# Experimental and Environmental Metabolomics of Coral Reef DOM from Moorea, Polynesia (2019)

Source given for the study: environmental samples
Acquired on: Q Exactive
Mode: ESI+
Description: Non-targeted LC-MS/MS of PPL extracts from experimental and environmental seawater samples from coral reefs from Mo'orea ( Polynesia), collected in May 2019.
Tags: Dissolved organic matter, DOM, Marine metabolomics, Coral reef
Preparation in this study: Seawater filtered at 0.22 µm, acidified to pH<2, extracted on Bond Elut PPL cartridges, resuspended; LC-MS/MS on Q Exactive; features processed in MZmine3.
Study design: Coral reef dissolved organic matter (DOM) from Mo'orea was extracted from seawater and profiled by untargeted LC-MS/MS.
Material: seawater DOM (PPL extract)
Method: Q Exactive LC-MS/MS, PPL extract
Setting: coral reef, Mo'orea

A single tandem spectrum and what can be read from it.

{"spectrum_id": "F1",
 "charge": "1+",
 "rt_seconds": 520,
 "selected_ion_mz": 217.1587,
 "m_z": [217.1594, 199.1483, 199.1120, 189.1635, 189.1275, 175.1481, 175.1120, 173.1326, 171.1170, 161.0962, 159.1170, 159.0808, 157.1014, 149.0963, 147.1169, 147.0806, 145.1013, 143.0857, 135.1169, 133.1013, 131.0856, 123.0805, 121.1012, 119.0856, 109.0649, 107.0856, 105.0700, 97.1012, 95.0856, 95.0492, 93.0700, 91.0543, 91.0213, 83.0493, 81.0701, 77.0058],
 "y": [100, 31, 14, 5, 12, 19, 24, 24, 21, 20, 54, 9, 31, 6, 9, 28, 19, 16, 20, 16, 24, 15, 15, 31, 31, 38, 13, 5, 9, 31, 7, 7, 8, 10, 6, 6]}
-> Ion formula C15H21O+; adduct and structure open. Estimated probability 1.00.
Assigned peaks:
- 81.0701 C6H9+
- 83.0493 C5H7O+
- 91.0543 C7H7+
- 93.0700 C7H9+
- 95.0492 C6H7O+
- 95.0856 C7H11+
- 97.1012 C7H13+
- 105.0700 C8H9+
- 107.0856 C8H11+
- 109.0649 C7H9O+
- 119.0856 C9H11+ (C6H10O lost)
- 121.1012 C9H13+ (C6H8O lost)
- 123.0805 C8H11O+ (C7H10 lost)
- 131.0856 C10H11+ (C5H10O lost)
- 133.1013 C10H13+ (C5H8O lost)
- 135.1169 C10H15+ (C5H6O lost)
- 143.0857 C11H11+ (C4H10O lost)
- 145.1013 C11H13+ (C4H8O lost)
- 147.0806 C10H11O+ (C5H10 lost)
- 147.1169 C11H15+ (C4H6O lost)
- 149.0963 C10H13O+ (C5H8 lost)
- 157.1014 C12H13+ (C3H8O lost)
- 159.0808 C11H11O+ (C4H10 lost)
- 159.1170 C12H15+ (C3H6O lost)
- 161.0962 C11H13O+ (C4H8 lost)
- 171.1170 C13H15+ (C2H6O lost)
- 173.1326 C13H17+ (C2H4O lost)
- 175.1120 C12H15O+ (C3H6 lost)
- 175.1481 C13H19+ (C2H2O lost)
- 189.1275 C13H17O+ (C2H4 lost)
- 189.1635 C14H21+ (CO lost)
- 199.1483 C15H19+ (H2O lost)
- 217.1594 C15H21O+ precursor
